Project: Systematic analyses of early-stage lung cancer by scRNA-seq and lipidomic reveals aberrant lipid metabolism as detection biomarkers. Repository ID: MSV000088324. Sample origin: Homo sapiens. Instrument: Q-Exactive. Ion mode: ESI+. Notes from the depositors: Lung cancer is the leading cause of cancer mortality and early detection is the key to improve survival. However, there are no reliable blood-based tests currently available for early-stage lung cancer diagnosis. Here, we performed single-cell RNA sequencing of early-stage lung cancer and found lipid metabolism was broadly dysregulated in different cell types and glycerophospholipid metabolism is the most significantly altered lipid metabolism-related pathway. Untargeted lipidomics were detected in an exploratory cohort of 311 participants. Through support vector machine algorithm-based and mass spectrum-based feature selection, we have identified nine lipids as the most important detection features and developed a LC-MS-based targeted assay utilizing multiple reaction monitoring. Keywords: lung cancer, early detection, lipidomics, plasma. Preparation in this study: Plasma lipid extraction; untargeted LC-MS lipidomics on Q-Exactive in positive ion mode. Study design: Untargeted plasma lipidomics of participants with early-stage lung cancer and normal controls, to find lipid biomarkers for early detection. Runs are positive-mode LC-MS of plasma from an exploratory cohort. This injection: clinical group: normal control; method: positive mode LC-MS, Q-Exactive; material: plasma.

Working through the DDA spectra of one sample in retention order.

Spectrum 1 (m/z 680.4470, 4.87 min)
680.4523 18 precursor
184.0741 100
125.0004 10 C2H6O4P+
91.9318 10
86.0974 18 C5H12N+
60.0816 5 C3H10N+
59.0613 3
Interpretation: Ion formula C34H67NO10P+; adduct and structure open. (p = 0.99)

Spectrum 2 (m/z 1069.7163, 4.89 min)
1069.7201 37 precursor
547.3584 10
546.3549 47
488.2850 11
487.2815 66
341.3064 7
146.9822 17
105.1110 3
104.1078 100 C5H14NO+
86.0973 18 C5H12N+
Interpretation: Ion formula C52H108N2NaO14P2+; adduct and structure open. (p = 0.99)

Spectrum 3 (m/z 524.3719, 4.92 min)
524.3732 31 precursor
507.3654 4
506.3622 5 C26H53NO6P+
185.0776 10
184.0740 100
125.0004 14 C2H6O4P+
105.1110 8
104.1078 88 C5H14NO+
87.1007 3
86.0973 30 C5H12N+
60.0818 9 C3H10N+
Interpretation: Fragments are those of a lysophosphatidylcholine. Mass fits LPC 18:0, C26H54NO7P, as [M+H]+.

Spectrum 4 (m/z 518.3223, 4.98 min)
518.3220 54 precursor
501.7067 3
460.2501 5 C20H40NNaO7P+
459.2502 44 C21H41NaO7P+
313.2731 10
235.1493 4
146.9821 21 C2H5NaO4P+
131.0863 4
119.0860 16
104.1078 100 C5H14NO+
95.0862 3 C7H11+
91.9341 3
91.9288 9
91.9010 2
88.1132 3
86.0974 25 C5H12N+
85.1019 3
85.0655 3
81.0707 4
78.9859 2
71.0863 3 C5H11+
69.0706 4
67.0551 3
59.0613 24
57.0708 4 C4H9+
Interpretation: Tentative: LPC 16:0 (C24H50NO7P, [M+Na]+).

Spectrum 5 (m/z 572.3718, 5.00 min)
572.3708 59 precursor
555.4410 2
516.5541 3
514.3006 5
513.2975 45 C25H47NaO7P+
423.7205 2
254.0967 3
171.1413 2
161.1333 4
146.9823 22 C2H5NaO4P+
119.0861 3
104.1078 100 C5H14NO+
102.1283 4
97.1022 2
95.0860 4
93.0702 2
91.9298 13
89.0605 2
88.1130 11 C5H14N+
86.0971 17 C5H12N+
83.0866 3
81.0708 4
73.0293 2
60.0818 2
59.0614 26
Interpretation: Ion C28H56NNaO7P+, likely [M+Na]+ of C28H56NO7P; structure open. (p = 0.95)

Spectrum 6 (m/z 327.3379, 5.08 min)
327.3380 14 precursor
311.3145 16
310.3113 100 C20H40NO+
59.0612 2
Interpretation: Ion C20H43N2O+, likely [M+H]+ of C20H42N2O; structure open. (p = 0.99).
Chance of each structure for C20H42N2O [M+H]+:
  N-(2-aminoethyl)octadecanamide, CCCCCCCCCCCCCCCCCC(=O)NCCN, p=46%
  something else, p=54%

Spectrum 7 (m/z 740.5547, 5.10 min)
740.5550 5 precursor
723.5226 5
546.3568 3
334.4156 3
310.2831 19
309.2797 100 C20H37O2+
184.0741 3
177.1127 3
140.0689 6
133.0861 11 C6H13O3+
119.0859 2
104.1077 11
103.1318 11
102.1285 81
97.1021 3
95.0860 3
89.0605 26 C4H9O2+
88.1131 28
83.0861 3
81.0707 5 C6H9+
73.0295 2
69.0706 4 C5H9+
67.0548 3
60.0816 4
59.0614 17
Interpretation: Ion formula C38H78NO12+; adduct and structure open. (p = 0.98)

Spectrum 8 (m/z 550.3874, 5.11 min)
550.3892 49 precursor
532.3790 6 C28H55NO6P+
185.0775 4
184.0741 100
125.0005 12 C2H6O4P+
105.1111 4
104.1078 91 C5H14NO+
102.1285 5 C6H16N+
88.1131 6 C5H14N+
86.0973 28 C5H12N+
69.0707 4 C5H9+
60.0818 10 C3H10N+
59.0614 19
Interpretation: lysophosphatidylcholine; LPC 20:1; C28H56NO7P; [M+H]+.

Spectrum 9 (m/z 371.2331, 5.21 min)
371.2333 32 precursor
336.2595 18
335.2566 100 C19H36NaO3+
321.2412 4
313.2747 4 C19H37O3+
147.0658 4
129.0553 5
111.0446 5
101.0603 5 C5H9O2+
97.1019 3
95.0863 4 C7H11+
91.9337 3
83.0861 5 C6H11+
81.0708 5 C6H9+
71.0865 6 C5H11+
69.0706 5 C5H9+
59.0612 3
57.0708 5 C4H9+
Interpretation: Ion C19H37ClNaO3+, likely [M+Na]+ of C19H37ClO3; structure open. (p = 0.92).
Chance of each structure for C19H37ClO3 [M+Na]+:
  methyl 9-chloro-10-hydroxyoctadecanoate, CCCCCCCCC(O)C(Cl)CCCCCCCC(=O)OC, p=11%
  methyl 10-chloro-9-hydroxyoctadecanoate, CCCCCCCCC(Cl)C(O)CCCCCCCC(=O)OC, p=9%
  (3-chloro-2-hydroxypropyl) hexadecanoate, CCCCCCCCCCCCCCCC(=O)OCC(O)CCl, p=8%
  methyl 11-chloro-12-hydroxyoctadecanoate, CCCCCCC(O)C(Cl)CCCCCCCCCC(=O)OC, p=6%
  methyl 12-chloro-11-hydroxyoctadecanoate, CCCCCCC(Cl)C(O)CCCCCCCCCC(=O)OC, p=5%
  something else, p=61%

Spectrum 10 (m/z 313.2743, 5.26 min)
313.2747 100 precursor
263.2374 1
257.2479 4 C16H33O2+
239.2375 2 C16H31O+
137.1331 1
123.1174 4 C9H15+
121.1016 1
111.1173 1
109.1019 14 C8H13+
107.0860 2 C8H11+
103.0760 4 C5H11O2+
97.1021 7 C7H13+
96.0899 1
95.0864 19 C7H11+
93.0705 1
91.9292 4
89.0605 3
85.1020 22 C6H13+
83.0864 12 C6H11+
81.0708 15 C6H9+
79.0548 1
72.0897 1
71.0865 34 C5H11+
69.0708 12 C5H9+
67.0551 11 C5H7+
57.0709 35 C4H9+
57.0345 11 C3H5O+
55.0551 4 C4H7+
Interpretation: Ion formula C19H37O3+; adduct and structure open. (p = 1.00)

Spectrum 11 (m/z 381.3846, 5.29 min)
381.3851 100 precursor
364.3595 8 C24H46NO+
325.3215 5 C20H41N2O+
308.2971 4 C20H38NO+
307.3114 2
284.2948 4 C18H38NO+
115.1234 2
98.0972 41 C6H12N+
95.0864 2
91.9283 1
82.0739 3
81.0708 67 C6H9+
79.0549 2
71.0864 2
59.0614 19 C2H7N2+
Interpretation: Ion C24H49N2O+, likely [M+H]+ of C24H48N2O; structure open. (p = 0.86)

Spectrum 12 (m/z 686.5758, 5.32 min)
670.3350 39
669.3339 88
651.5406 35 C43H71O4+
613.2689 21
445.1863 18
431.0887 38
413.3085 100 C27H41O3+
369.1844 25
361.0282 23
359.0291 18
313.2734 27
313.1208 36
279.1241 20 C15H19O5+
227.0464 24
225.0438 19
189.0317 31
181.0267 88
167.0560 19
157.0671 61
147.0811 35 C10H11O+
101.0413 77
95.0861 16 C7H11+
91.0584 60
85.1018 16 C6H13+
83.0501 68 C5H7O+
73.0477 41
71.0866 25 C5H11+
57.0709 39 C4H9+
Interpretation: Fragments are those of a diacylglycerol. Mass fits DG 16:0_24:6, C43H72O5, as [M+NH4]+.

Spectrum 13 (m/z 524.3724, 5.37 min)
524.3729 47 precursor
506.3613 6 C26H53NO6P+
341.3048 2
185.0779 3
184.0740 100
125.0004 14 C2H6O4P+
105.1109 2
104.1077 76 C5H14NO+
91.9308 2
86.0973 29 C5H12N+
60.0818 9 C3H10N+
59.0613 3
Interpretation: LPC 18:0, C26H54NO7P, [M+H]+; lysophosphatidylcholine by its class-specific fragments. The spectrum gives chain length, not branching or attachment site.

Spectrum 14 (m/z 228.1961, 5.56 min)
228.1963 6 precursor
211.1698 5 C13H23O2+
210.1860 11 C13H24NO+
193.1592 18 C13H21O+
175.1487 43 C13H19+
151.1487 8 C11H19+
149.1329 6 C11H17+
147.1171 8 C11H15+
137.0965 7
133.1017 14 C10H13+
123.1175 7 C9H15+
119.0862 12 C9H11+
111.0811 8 C7H11O+
109.1019 57 C8H13+
107.0861 6 C8H11+
97.1019 25 C7H13+
97.0655 7 C6H9O+
96.0895 6
95.0863 100 C7H11+
93.0707 12 C7H9+
85.0656 6 C5H9O+
84.9605 14
83.0864 38 C6H11+
81.0708 46 C6H9+
71.0500 5 C4H7O+
69.0708 21 C5H9+
67.0552 34 C5H7+
55.0552 11 C4H7+
Interpretation: Ion formula C13H26NO2+; adduct and structure open. Class: Fatty Acyls. (p = 1.00)

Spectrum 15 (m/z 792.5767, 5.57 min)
792.5779 2 precursor
775.5714 3
774.5670 8 C42H81NO9P+
756.5553 6 C42H79NO8P+
185.0775 2
184.0740 100
125.0004 10 C2H6O4P+
104.1078 3
103.1319 2
102.1285 11 C6H16N+
86.0973 18 C5H12N+
60.0818 4 C3H10N+
Interpretation: Lipid PC 34:1;O2 (C42H82NO10P, [M+H]+); chains and positions are not fixed. (p = 0.94)

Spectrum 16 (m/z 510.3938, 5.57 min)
510.3942 40 precursor
469.3307 2
184.0741 19
147.0658 3
129.0551 4
125.0004 10 C2H6O4P+
111.0447 3
105.1111 3
104.1078 100 C5H14NO+
101.0604 3
86.0973 17 C5H12N+
85.1020 6 C6H13+
71.0865 9 C5H11+
60.0817 7 C3H10N+
59.0614 11
57.0709 7 C4H9+
Interpretation: LPC O-18:0, C26H56NO6P, [M+H]+ (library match).

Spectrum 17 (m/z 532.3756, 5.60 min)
532.3744 93 precursor
500.2941 3
491.3103 3
474.3050 18
473.3019 100 C23H47NaO6P+
346.2876 3
328.2772 18
277.2165 2
174.1499 16 C9H20NO2+
156.1391 11 C9H18NO+
146.9824 12 C2H5NaO4P+
133.0656 3
119.0863 13 C9H11+
116.1072 3
109.1021 2
105.1111 6
104.1077 99 C5H14NO+
102.1288 2
98.0971 10 C6H12N+
95.0862 3
91.9336 6
91.9277 3
88.1127 7 C5H14N+
86.0973 30 C5H12N+
81.0707 3
73.0293 4
69.0707 3
59.0614 70
Interpretation: Ion C26H56NNaO6P+, likely [M+Na]+ of C26H56NO6P; structure open. (p = 0.99)

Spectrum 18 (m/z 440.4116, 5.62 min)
440.4114 46 precursor
147.0656 3
129.0551 5 C6H9O3+
128.1076 4
123.1175 19 C9H15+
111.0446 3
103.0952 3
102.1285 4
102.0921 100 C5H12NO+
101.0606 4
95.0863 3
88.1128 2
87.0450 2
85.1021 3
84.0817 6 C5H10N+
81.0708 14 C6H9+
71.0865 5 C5H11+
67.0551 3
62.0610 5 C2H8NO+
59.0614 6
57.0709 4 C4H9+
Interpretation: Best formula C27H53NO3 as [M+H]+; not identified further.

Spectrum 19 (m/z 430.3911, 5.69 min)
430.3903 100 precursor
298.2830 8
297.2798 60 C19H37O2+
239.2378 1
175.1525 2
174.1494 43 C9H20NO2+
156.1388 18 C9H18NO+
138.1281 1
123.1175 3 C9H15+
116.1076 6 C6H14NO+
114.0922 4 C6H12NO+
109.1018 6 C8H13+
98.0972 18 C6H12N+
97.1021 4 C7H13+
96.0814 1
95.0863 11 C7H11+
85.1020 11 C6H13+
85.0654 2
83.0864 6 C6H11+
81.0707 8 C6H9+
71.0865 17 C5H11+
70.0658 2
69.0708 5 C5H9+
67.0552 4 C5H7+
59.0613 3
59.0500 3 C3H7O+
57.0709 14 C4H9+
55.0550 2
Interpretation: Ion C25H52NO4+, likely [M+H]+ of C25H51NO4; structure open. (p = 0.96).
Chance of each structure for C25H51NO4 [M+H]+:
  CCCCCCCCCCCCCCCC(=O)OC(C)CN(CC(C)O)CC(C)O (in silico), p=19%
  something else, p=81%

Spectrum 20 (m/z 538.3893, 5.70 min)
521.4200 17
520.3802 5 C27H55NO6P+
503.4098 18
485.3995 4
184.0741 93
125.0002 16 C2H6O4P+
123.1172 4 C9H15+
109.1020 5 C8H13+
105.1110 5
104.1078 100 C5H14NO+
101.0605 5 C5H9O2+
97.1019 5 C7H13+
95.0862 13 C7H11+
91.9326 7
89.0603 15
88.1129 21 C5H14N+
86.0973 34 C5H12N+
85.1021 10 C6H13+
83.0863 14 C6H11+
81.0706 13 C6H9+
73.0292 17 C3H5O2+
71.0863 12 C5H11+
69.0707 13 C5H9+
67.0552 6 C5H7+
60.0818 4 C3H10N+
59.0614 48
57.0706 12 C4H9+
55.0551 5 C4H7+
Interpretation: lysophosphatidylcholine; LPC 19:0; C27H56NO7P; [M+H]+.

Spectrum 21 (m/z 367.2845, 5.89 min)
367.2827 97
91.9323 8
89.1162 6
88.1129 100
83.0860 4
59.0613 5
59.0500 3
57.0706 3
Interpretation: Unknown.

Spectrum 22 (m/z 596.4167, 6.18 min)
543.3671 7
513.8452 3
468.3587 3
404.3605 11
403.3584 50 C27H47O2+
203.0715 3
194.0670 2
161.0602 7 C10H9O2+
141.0186 12 C6H5O4+
138.0633 2
137.0603 100 C8H9O2+
113.0240 3
111.1178 3
102.1284 3
97.1020 6 C7H13+
91.9343 2
91.9290 7
88.1127 3
85.1021 3
85.0292 6 C4H5O2+
83.0863 7 C6H11+
71.0864 3
69.0707 8 C5H9+
59.0614 17
57.0707 3
Interpretation: Ion C33H58NO8+, likely [M+NH4]+ of C33H54O8; structure open. (p = 0.97)
